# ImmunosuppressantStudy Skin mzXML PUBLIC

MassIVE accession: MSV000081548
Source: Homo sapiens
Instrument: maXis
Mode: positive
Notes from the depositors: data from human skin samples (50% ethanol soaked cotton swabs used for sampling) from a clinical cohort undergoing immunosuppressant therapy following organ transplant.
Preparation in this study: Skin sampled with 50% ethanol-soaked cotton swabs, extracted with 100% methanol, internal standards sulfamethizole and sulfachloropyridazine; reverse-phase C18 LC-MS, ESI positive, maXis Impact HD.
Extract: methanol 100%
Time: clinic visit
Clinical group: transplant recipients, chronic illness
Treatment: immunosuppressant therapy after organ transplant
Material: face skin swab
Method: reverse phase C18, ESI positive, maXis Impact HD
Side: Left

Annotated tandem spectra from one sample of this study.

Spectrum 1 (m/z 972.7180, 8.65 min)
strong (>30%): 227.2012 [C14H27O2+]
medium (5-30%): 972.7167 [C50H102NO16+ precursor] 228.2046
weak (<5%): 271.2264 255.2316 199.1693
C50H102NO16+; most likely C50H98O16 as [M+NH4]+. No structure assigned. Likely class: Glycerolipids. Estimated probability 0.92.
Candidates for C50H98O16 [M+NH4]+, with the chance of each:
0.30 CCCCCCCCCCCC(=O)OCCOCCOCCOCCOCCOCCOCCOCCOCCOCCOCCOCCOCCOC(=O)CCCCCCCCCCC
0.08 CCCCCCCCCCCCCC(=O)OCCOCCOCCOCCOCCOCCOCCOCCOCCOCCOCCOCCOCCOC(=O)CCCCCCCCC (in silico)
0.62 something else

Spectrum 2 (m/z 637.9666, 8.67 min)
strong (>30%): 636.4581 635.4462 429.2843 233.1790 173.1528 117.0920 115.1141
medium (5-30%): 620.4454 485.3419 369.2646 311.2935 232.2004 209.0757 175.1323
No annotation.

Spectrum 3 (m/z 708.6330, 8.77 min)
strong (>30%): 708.6299 [C40H86NO8+ precursor] 311.2959 [C20H39O2+] 309.2767 285.2768 283.2635 [C18H35O2+] 257.2477 [C16H33O2+] 221.1363 177.1127 133.0865 89.0589
medium (5-30%): 705.4771 495.3880 [C26H55O8+] 329.3049 [C20H41O3+] 213.2209 [C14H29O+]
C40H86NO8+; most likely C40H82O8 as [M+NH4]+. No structure assigned. Estimated probability 0.91.
Candidates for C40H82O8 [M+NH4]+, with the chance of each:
0.15 CCCCCCCCCCCCCCOCCOCCOCCOCCOCCOCCOCCOCCCCCCCCCCCC (in silico)
0.85 something else

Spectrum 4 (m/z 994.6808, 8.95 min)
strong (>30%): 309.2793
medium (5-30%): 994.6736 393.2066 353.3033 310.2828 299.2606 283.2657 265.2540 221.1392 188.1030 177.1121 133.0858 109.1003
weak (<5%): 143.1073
Unknown.

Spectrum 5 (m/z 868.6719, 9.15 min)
strong (>30%): 255.2329 [C16H31O2+] 227.2015 [C14H27O2+]
medium (5-30%): 868.6698 [C46H94NO13+ precursor] 283.2636 [C18H35O2+] 256.2361 228.2045 199.1699 [C12H23O2+]
weak (<5%): 271.2264
C46H94NO13+; most likely C46H90O13 as [M+NH4]+. No structure assigned. Likely class: Glycerolipids. Estimated probability 0.93.
Candidates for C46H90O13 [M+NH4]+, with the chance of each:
0.22 CCCCCCCCCCCCCC(=O)OCCOCCOCCOCCOCCOCCOCCOCCOCCOCCOC(=O)CCCCCCCCCCC (in silico)
0.78 something else

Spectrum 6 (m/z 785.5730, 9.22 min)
strong (>30%): 785.5748 [C42H82NaO11+ precursor]
medium (5-30%): 255.2325 [C16H31O2+]
weak (<5%): 782.6258 781.6207 311.2957 [C20H39O2+] 309.2801 [C20H37O2+] 257.2382 256.2361 229.2066 228.2043 227.2011 [C14H27O2+]
C42H82NaO11+; most likely C42H82O11 as [M+Na]+. No structure assigned. Likely class: Glycerolipids. Another ion of the same compound would help confirm this. Estimated probability 0.91.

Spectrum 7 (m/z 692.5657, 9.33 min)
strong (>30%): 255.2326 [C16H31O2+] 227.2012 [C14H27O2+]
medium (5-30%): 311.2957 [C20H39O2+] 283.2641 [C18H35O2+] 256.2357 228.2046 199.1693 [C12H23O2+]
weak (<5%): 692.5666 [C38H78NO9+ precursor] 309.2783 [C20H37O2+] 257.2389
C38H78NO9+; most likely C38H74O9 as [M+NH4]+. No structure assigned. Estimated probability 0.92.
Candidates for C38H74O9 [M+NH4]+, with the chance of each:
0.22 CCCCCCCCCCCCCC(=O)OCCOCCOCCOCCOCCOCCOC(=O)CCCCCCCCCCC (in silico)
0.78 something else

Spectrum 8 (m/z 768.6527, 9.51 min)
strong (>30%): 768.6536 [C42H90NO10+ precursor] 257.2476 [C16H33O2+] 177.1127
medium (5-30%): 583.4415 [C30H63O10+ (loss of C12H27N)] 302.2768 301.2745 [C18H37O3+] 258.2507 221.1382 213.2208 [C14H29O+] 169.1962 [C12H25+] 133.0862 117.0906 [C6H13O2+] 97.1000 89.0590
C42H90NO10+; most likely C42H86O10 as [M+NH4]+. No structure assigned. Estimated probability 0.95.
Candidates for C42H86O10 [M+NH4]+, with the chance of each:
0.48 CCCCCCCCCCCCOCCOCCOCCOCCOCCOCCOCCOCCOCCOCCCCCCCCCCCC
0.05 CCCCCCCCCCCCCCCCCCCCCCCCOCCOCCOCCOCCOCCOCCOCCOCCOCCO
0.47 something else

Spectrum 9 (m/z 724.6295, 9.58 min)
strong (>30%): 724.6276 [C40H86NO9+ precursor] 257.2479 [C16H33O2+] 177.1127 133.0863 89.0597
medium (5-30%): 707.6008 [C40H83O9+ (loss of NH3)] 539.4157 [C28H59O9+ (loss of C12H27N)] 301.2732 [C18H37O3+] 221.1394 214.2249 213.2211 [C14H29O+] 169.1953 [C12H25+] 117.0907 [C6H13O2+] 85.1015 [C6H13+]
C40H86NO9+; most likely C40H82O9 as [M+NH4]+. No structure assigned. Estimated probability 0.94.
Candidates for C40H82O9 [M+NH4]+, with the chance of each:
0.49 CCCCCCCCCCCCOCCOCCOCCOCCOCCOCCOCCOCCOCCCCCCCCCCCC
0.51 something else

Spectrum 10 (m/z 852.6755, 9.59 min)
strong (>30%): 283.2639 [C18H35O2+] 255.2327 [C16H31O2+] 227.2014 [C14H27O2+]
medium (5-30%): 852.6766 [C46H94NO12+ precursor] 311.2945 [C20H39O2+] 284.2669 256.2353 228.2048 199.1697 [C12H23O2+]
C46H94NO12+; most likely C46H90O12 as [M+NH4]+. No structure assigned. Likely class: Glycerolipids. Estimated probability 0.94.
Candidates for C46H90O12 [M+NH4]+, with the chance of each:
0.48 CCCCCCCCCCCCCCCC(=O)OCCOCCOCCOCCOCCOCCOCCOCCOCCOC(=O)CCCCCCCCCCC
0.06 CCCCCCCCCCCCCC(=O)OCCOCCOCCOCCOCCOCCOCCOCCOCCOC(=O)CCCCCCCCCCCCC (in silico)
0.46 something else

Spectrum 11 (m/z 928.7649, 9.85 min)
strong (>30%): 928.7641 [C50H106NO13+ precursor] 177.1122 133.0860
medium (5-30%): 329.3039 [C20H41O3+] 309.2814 301.2751 [C18H37O3+] 285.2807 [C18H37O2+] 257.2492 [C16H33O2+] 221.1395 169.1953 [C12H25+] 161.1163 [C8H17O3+] 127.1488 [C9H19+] 117.0907 [C6H13O2+] 89.0591
C50H106NO13+; most likely C50H102O13 as [M+NH4]+. No structure assigned. Likely class: Organooxygen compounds. Estimated probability 0.90.
Candidates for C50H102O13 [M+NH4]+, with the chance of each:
0.17 CCCCCCCCCCCCCCOCCOCCOCCOCCOCCOCCOCCOCCOCCOCCOCCOCCOCCCCCCCCCCCC (in silico)
0.83 something else

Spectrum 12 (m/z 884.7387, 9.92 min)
strong (>30%): 884.7375 [C48H102NO12+ precursor] 177.1127 133.0868 89.0592
medium (5-30%): 329.3073 309.2794 [C20H37O2+] 301.2764 [C21H35N+•] 285.2803 [C18H37O2+] 257.2474 [C16H33O2+] 213.2231 197.2249 169.1944 [C12H25+] 117.0928 85.1017 [C6H13+]
Composition C48H102NO12+; not identified further. Likely class: Organooxygen compounds. Estimated probability 0.96.
